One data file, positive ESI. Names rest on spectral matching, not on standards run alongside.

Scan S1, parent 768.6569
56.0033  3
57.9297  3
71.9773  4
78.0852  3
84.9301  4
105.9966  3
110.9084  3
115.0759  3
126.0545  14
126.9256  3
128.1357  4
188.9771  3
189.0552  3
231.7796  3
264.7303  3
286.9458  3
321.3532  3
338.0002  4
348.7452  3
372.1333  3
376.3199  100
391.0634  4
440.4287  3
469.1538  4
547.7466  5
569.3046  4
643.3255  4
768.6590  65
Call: Unassigned. tR 1374 s.

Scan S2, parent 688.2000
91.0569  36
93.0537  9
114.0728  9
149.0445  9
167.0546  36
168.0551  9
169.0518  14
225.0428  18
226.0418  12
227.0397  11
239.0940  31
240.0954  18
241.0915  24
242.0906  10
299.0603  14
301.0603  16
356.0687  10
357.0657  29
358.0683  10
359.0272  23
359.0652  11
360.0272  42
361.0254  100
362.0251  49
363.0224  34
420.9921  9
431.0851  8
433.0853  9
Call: No confident match or formula. tR 1446 s.

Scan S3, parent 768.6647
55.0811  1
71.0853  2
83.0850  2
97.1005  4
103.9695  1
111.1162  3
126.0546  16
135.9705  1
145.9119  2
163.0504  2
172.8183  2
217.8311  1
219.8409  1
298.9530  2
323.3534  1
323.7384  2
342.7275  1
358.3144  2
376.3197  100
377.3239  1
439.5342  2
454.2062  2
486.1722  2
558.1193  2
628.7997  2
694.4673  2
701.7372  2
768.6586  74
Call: Not annotated. tR 1390 s.

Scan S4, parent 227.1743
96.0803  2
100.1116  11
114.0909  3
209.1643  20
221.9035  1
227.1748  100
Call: Ion C12H23N2O2+, likely [M+H]+ of C12H22N2O2; structure open. tR 1552 s.
Fragment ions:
  m/z 96.0803 C6H10N+
  m/z 100.1116 C6H14N+
  m/z 114.0909 C6H12NO+
  m/z 209.1643 C12H21N2O+ (H2O lost)
  m/z 227.1748 C12H23N2O2+ (precursor)
Structure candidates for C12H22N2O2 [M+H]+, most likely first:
  1,8-diazacyclotetradeca-7,14-diene-7,14-diol, OC1=NCCCCCC(O)=NCCCCC1, p=0.41
  1,8-diazacyclotetradecane-2,7-dione, O=C1CCCCC(=O)NCCCCCCN1, p=0.11
  6-(3,4,5,6-tetrahydro-2H-azepin-7-ylamino)hexanoic acid, O=C(O)CCCCCNC1=NCCCCC1, p=0.06
  none of these, p=0.42

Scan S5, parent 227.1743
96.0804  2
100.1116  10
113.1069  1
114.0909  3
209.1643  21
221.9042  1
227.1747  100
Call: Ion C12H23N2O2+, likely [M+H]+ of C12H22N2O2; structure open. tR 1525 s.
Fragment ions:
  m/z 96.0804 C6H10N+
  m/z 100.1116 C6H14N+
  m/z 114.0909 C6H12NO+
  m/z 209.1643 C12H21N2O+ (H2O lost)
  m/z 227.1747 C12H23N2O2+ (precursor)
Structure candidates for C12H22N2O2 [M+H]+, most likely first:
  1,8-diazacyclotetradeca-7,14-diene-7,14-diol, OC1=NCCCCCC(O)=NCCCCC1, p=0.41
  1,8-diazacyclotetradecane-2,7-dione, O=C1CCCCC(=O)NCCCCCCN1, p=0.11
  6-(3,4,5,6-tetrahydro-2H-azepin-7-ylamino)hexanoic acid, O=C(O)CCCCCNC1=NCCCCC1, p=0.06
  none of these, p=0.42

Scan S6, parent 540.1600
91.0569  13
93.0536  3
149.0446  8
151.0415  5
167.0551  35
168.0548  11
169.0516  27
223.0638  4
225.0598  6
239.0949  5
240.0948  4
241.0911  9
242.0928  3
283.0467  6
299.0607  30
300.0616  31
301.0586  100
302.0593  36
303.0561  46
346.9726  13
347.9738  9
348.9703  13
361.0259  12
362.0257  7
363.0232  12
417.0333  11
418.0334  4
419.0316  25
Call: Not annotated. tR 1421 s.

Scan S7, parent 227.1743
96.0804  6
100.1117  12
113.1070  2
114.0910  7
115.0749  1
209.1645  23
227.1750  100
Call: The ion is C12H23N2O2+. tR 1369 s.
Fragment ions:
  m/z 96.0804 C6H10N+
  m/z 100.1117 C6H14N+
  m/z 113.1070 C6H13N2+
  m/z 114.0910 C6H12NO+
  m/z 209.1645 C12H21N2O+ (H2O lost)
  m/z 227.1750 C12H23N2O2+ (precursor)

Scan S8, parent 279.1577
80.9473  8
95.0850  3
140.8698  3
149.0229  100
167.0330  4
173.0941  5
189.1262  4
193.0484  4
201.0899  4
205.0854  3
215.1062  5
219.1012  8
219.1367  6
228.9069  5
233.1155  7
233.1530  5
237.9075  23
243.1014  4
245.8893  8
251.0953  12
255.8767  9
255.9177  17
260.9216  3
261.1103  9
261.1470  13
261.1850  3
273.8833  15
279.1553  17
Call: Ion C16H23O4+, likely [M+H]+ of C16H22O4; structure open. Class: Benzene and substituted derivatives. tR 1542 s.
Fragment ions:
  m/z 149.0229 C8H5O3+
  m/z 167.0330 C8H7O4+
  m/z 189.1262 C13H17O+ (C3H6O3 lost)
  m/z 201.0899 C13H13O2+ (C3H10O2 lost)
  m/z 215.1062 C14H15O2+ (C2H8O2 lost)
  m/z 219.1012 C13H15O3+ (C3H8O lost)
  m/z 219.1367 C14H19O2+ (C2H4O2 lost)
  m/z 233.1530 C15H21O2+ (CH2O2 lost)
  m/z 261.1470 C16H21O3+ (H2O lost)
  m/z 279.1553 C16H23O4+ (precursor)
Structure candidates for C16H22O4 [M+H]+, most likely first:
  Dibutyl phthalate, CCCCOC(=O)c1ccccc1C(=O)OCCCC, p=0.30
  Diisobutyl phthalate, CC(C)COC(=O)c1ccccc1C(=O)OCC(C)C, p=0.09
  MEHP, CCCCC(CC)COC(=O)c1ccccc1C(=O)O, p=0.03
  Octyl hydrogen phthalate, CCCCCCCCOC(=O)c1ccccc1C(=O)O, p=0.03
  none of these, p=0.55

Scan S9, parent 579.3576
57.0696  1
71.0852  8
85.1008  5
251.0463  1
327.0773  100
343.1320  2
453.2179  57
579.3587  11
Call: Ion C36H52O4P+, likely [M+H]+ of C36H51O4P; structure open. Class: Organic phosphoric acids and derivatives. tR 1404 s.
Fragment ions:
  m/z 71.0852 C5H11+
  m/z 85.1008 C6H13+
  m/z 327.0773 C18H16O4P+
  m/z 453.2179 C27H34O4P+
  m/z 579.3587 C36H52O4P+ (precursor)
Structure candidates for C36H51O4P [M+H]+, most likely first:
  bis(4-nonylphenyl) phenyl phosphate, CCCCCCCCCc1ccc(OP(=O)(Oc2ccccc2)Oc2ccc(CCCCCCCCC)cc2)cc1, p=0.05
  bis(2-nonylphenyl) phenyl phosphate, CCCCCCCCCc1ccccc1OP(=O)(Oc1ccccc1)Oc1ccccc1CCCCCCCCC, p=0.05
  none of these, p=0.90

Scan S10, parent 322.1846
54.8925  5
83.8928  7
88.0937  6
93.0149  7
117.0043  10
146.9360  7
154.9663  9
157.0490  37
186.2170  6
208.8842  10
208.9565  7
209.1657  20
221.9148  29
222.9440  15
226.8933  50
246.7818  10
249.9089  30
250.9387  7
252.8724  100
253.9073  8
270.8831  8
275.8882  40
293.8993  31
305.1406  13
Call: Unknown. tR 1506 s.

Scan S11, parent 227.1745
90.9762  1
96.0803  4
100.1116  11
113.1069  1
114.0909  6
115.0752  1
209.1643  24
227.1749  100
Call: The ion is C12H23N2O2+. tR 1394 s.
Fragment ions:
  m/z 96.0803 C6H10N+
  m/z 100.1116 C6H14N+
  m/z 113.1069 C6H13N2+
  m/z 114.0909 C6H12NO+
  m/z 209.1643 C12H21N2O+ (H2O lost)
  m/z 227.1749 C12H23N2O2+ (precursor)

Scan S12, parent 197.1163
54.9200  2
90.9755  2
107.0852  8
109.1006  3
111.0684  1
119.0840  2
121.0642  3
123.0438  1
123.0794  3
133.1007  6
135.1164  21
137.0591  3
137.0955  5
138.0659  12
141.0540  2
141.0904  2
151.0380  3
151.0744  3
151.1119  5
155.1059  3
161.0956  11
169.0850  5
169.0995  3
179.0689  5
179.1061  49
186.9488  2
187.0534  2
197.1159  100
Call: Level 3: C11H16O3 | [M+H]+ | Loliolide or isomer | CC1(C)CC(O)CC2(C)OC(=O)C=C12. Class: Organoheterocyclic compounds > Benzofurans. tR 1538 s.
Fragment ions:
  m/z 107.0852 C8H11+ (C3H6O3 lost)
  m/z 109.1006 C8H13+ (C3H4O3 lost)
  m/z 121.0642 C8H9O+ (C3H8O2 lost)
  m/z 123.0438 C7H7O2+ (C4H10O lost)
  m/z 123.0794 C8H11O+ (C3H6O2 lost)
  m/z 133.1007 C10H13+ (CH2O2 + H2O lost)
  m/z 135.1164 C10H15+ (CH2O3 lost)
  m/z 137.0591 C8H9O2+ (C3H8O lost)
  m/z 137.0955 C9H13O+ (C2H4O2 lost)
  m/z 151.0744 C9H11O2+ (C2H6O lost)
  m/z 151.1119 C10H15O+ (CH2O2 lost)
  m/z 161.0956 C11H13O+ (2 H2O lost)
  m/z 179.1061 C11H15O2+ (H2O lost)
  m/z 197.1159 C11H17O3+ (precursor)

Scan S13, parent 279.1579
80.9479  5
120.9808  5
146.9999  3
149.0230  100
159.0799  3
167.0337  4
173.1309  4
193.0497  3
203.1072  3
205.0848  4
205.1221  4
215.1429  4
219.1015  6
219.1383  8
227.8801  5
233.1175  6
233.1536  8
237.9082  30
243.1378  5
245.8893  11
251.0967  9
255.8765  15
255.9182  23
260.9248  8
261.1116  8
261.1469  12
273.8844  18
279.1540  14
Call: Ion C16H23O4+, likely [M+H]+ of C16H22O4; structure open. Class: Benzene and substituted derivatives. tR 1527 s.
Fragment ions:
  m/z 149.0230 C8H5O3+
  m/z 167.0337 C8H7O4+
  m/z 205.1221 C13H17O2+ (C3H6O2 lost)
  m/z 219.1015 C13H15O3+ (C3H8O lost)
  m/z 233.1536 C15H21O2+ (CH2O2 lost)
  m/z 243.1378 C16H19O2+ (2 H2O lost)
  m/z 261.1469 C16H21O3+ (H2O lost)
Structure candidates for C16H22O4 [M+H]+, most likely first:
  Dibutyl phthalate, CCCCOC(=O)c1ccccc1C(=O)OCCCC, p=0.30
  Diisobutyl phthalate, CC(C)COC(=O)c1ccccc1C(=O)OCC(C)C, p=0.09
  MEHP, CCCCC(CC)COC(=O)c1ccccc1C(=O)O, p=0.03
  Octyl hydrogen phthalate, CCCCCCCCOC(=O)c1ccccc1C(=O)O, p=0.03
  none of these, p=0.55

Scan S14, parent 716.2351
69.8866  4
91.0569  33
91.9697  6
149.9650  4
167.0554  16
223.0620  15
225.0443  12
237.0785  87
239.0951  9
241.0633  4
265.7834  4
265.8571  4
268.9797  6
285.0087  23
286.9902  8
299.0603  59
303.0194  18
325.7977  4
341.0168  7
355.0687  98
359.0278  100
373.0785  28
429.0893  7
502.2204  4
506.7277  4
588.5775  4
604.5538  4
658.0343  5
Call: No annotation. tR 1383 s.

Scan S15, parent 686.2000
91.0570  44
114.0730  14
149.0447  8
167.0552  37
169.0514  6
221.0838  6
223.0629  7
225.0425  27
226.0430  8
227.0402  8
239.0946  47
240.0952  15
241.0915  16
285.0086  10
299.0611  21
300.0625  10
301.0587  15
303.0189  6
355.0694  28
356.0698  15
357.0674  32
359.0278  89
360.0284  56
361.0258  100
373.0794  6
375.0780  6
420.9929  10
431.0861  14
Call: Unknown. tR 1431 s.

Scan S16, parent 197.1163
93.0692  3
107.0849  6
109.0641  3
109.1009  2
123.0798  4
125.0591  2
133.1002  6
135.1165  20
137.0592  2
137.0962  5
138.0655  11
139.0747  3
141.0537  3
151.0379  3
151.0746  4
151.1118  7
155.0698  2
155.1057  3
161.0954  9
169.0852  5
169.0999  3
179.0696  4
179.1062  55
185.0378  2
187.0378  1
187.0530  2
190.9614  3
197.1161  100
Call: C11H16O3, [M+H]+: Loliolide or an isomer (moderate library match). C12(C)CC(O)CC(C)(C)C1=CC(=O)O2. Compound class: Benzofurans. tR 1549 s.
Fragment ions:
  m/z 93.0692 C7H9+
  m/z 107.0849 C8H11+ (C3H6O3 lost)
  m/z 109.0641 C7H9O+ (C4H8O2 lost)
  m/z 109.1009 C8H13+ (C3H4O3 lost)
  m/z 123.0798 C8H11O+ (C3H6O2 lost)
  m/z 133.1002 C10H13+ (CH2O2 + H2O lost)
  m/z 135.1165 C10H15+ (CH2O3 lost)
  m/z 137.0592 C8H9O2+ (C3H8O lost)
  m/z 137.0962 C9H13O+ (C2H4O2 lost)
  m/z 151.0746 C9H11O2+ (C2H6O lost)
  m/z 151.1118 C10H15O+ (CH2O2 lost)
  m/z 161.0954 C11H13O+ (2 H2O lost)
  m/z 179.1062 C11H15O2+ (H2O lost)
  m/z 197.1161 C11H17O3+ (precursor)

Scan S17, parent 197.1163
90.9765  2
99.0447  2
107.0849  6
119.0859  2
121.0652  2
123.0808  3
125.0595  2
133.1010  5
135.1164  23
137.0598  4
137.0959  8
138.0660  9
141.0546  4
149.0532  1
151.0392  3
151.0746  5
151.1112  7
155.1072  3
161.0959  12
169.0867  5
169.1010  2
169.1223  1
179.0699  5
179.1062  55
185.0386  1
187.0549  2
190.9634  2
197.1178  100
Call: [M+H]+ of C11H16O3. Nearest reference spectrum Loliolide, CC1(C)CC(O)CC2(C)OC(=O)C=C12; the fit is partial, so an isomer is as likely. (Organoheterocyclic compounds / Benzofurans). tR 1551 s.
Fragment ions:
  m/z 99.0447 C5H7O2+ (C6H10O lost)
  m/z 107.0849 C8H11+ (C3H6O3 lost)
  m/z 119.0859 C9H11+ (C2H6O3 lost)
  m/z 121.0652 C8H9O+ (C3H8O2 lost)
  m/z 123.0808 C8H11O+ (C3H6O2 lost)
  m/z 133.1010 C10H13+ (CH2O2 + H2O lost)
  m/z 135.1164 C10H15+ (CH2O3 lost)
  m/z 137.0598 C8H9O2+ (C3H8O lost)
  m/z 137.0959 C9H13O+ (C2H4O2 lost)
  m/z 151.0746 C9H11O2+ (C2H6O lost)
  m/z 151.1112 C10H15O+ (CH2O2 lost)
  m/z 161.0959 C11H13O+ (2 H2O lost)
  m/z 169.1223 C10H17O2+ (CO lost)
  m/z 179.1062 C11H15O2+ (H2O lost)
  m/z 197.1178 C11H17O3+ (precursor)

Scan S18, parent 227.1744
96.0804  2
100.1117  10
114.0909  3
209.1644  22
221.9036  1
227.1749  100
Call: Ion C12H23N2O2+, likely [M+H]+ of C12H22N2O2; structure open. tR 1550 s.
Fragment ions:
  m/z 96.0804 C6H10N+
  m/z 100.1117 C6H14N+
  m/z 114.0909 C6H12NO+
  m/z 209.1644 C12H21N2O+ (H2O lost)
  m/z 227.1749 C12H23N2O2+ (precursor)
Structure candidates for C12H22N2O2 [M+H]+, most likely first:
  1,8-diazacyclotetradeca-7,14-diene-7,14-diol, OC1=NCCCCCC(O)=NCCCCC1, p=0.41
  1,8-diazacyclotetradecane-2,7-dione, O=C1CCCCC(=O)NCCCCCCN1, p=0.11
  6-(3,4,5,6-tetrahydro-2H-azepin-7-ylamino)hexanoic acid, O=C(O)CCCCCNC1=NCCCCC1, p=0.06
  none of these, p=0.42

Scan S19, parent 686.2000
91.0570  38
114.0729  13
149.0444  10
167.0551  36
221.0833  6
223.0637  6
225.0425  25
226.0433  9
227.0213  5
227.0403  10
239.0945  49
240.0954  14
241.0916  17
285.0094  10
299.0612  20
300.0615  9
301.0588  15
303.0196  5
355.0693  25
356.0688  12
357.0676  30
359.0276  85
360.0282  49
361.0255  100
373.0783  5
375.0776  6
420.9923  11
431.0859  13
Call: Unassigned. tR 1444 s.

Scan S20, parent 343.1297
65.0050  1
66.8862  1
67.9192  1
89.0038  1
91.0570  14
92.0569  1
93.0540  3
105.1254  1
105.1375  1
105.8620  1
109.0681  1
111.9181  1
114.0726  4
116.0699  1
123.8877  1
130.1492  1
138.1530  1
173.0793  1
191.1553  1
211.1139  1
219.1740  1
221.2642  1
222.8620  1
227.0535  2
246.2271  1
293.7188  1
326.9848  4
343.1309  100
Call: No confident match or formula. tR 1438 s.

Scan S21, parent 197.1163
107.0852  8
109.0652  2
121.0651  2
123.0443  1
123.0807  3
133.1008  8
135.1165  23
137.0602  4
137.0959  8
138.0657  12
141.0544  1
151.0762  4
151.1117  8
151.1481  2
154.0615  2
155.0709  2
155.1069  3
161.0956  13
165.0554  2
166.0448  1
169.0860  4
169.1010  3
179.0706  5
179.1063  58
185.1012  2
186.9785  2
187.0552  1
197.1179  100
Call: C11H16O3, [M+H]+: Loliolide or an isomer (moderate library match). CC1(C)CC(O)CC2(C)OC(=O)C=C12. Compound class: Organoheterocyclic compounds > Benzofurans. tR 1537 s.
Fragment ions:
  m/z 107.0852 C8H11+ (C3H6O3 lost)
  m/z 109.0652 C7H9O+ (C4H8O2 lost)
  m/z 121.0651 C8H9O+ (C3H8O2 lost)
  m/z 123.0443 C7H7O2+ (C4H10O lost)
  m/z 123.0807 C8H11O+ (C3H6O2 lost)
  m/z 133.1008 C10H13+ (CH2O2 + H2O lost)
  m/z 135.1165 C10H15+ (CH2O3 lost)
  m/z 137.0602 C8H9O2+ (C3H8O lost)
  m/z 137.0959 C9H13O+ (C2H4O2 lost)
  m/z 151.1117 C10H15O+ (CH2O2 lost)
  m/z 161.0956 C11H13O+ (2 H2O lost)
  m/z 179.1063 C11H15O2+ (H2O lost)
  m/z 197.1179 C11H17O3+ (precursor)

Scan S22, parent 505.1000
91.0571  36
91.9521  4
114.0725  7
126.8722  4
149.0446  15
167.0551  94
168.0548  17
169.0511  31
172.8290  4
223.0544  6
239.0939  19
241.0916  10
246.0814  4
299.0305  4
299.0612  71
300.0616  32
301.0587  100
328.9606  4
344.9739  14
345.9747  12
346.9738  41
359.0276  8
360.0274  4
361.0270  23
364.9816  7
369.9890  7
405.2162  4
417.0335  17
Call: Not annotated. tR 1424 s.

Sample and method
Source given for the study: environmental samples
MS platform: LTQ Orbitrap Elite
Extract: solid phase extraction, PPL 200 mg
Material: bulk seawater dissolved organic matter
Project: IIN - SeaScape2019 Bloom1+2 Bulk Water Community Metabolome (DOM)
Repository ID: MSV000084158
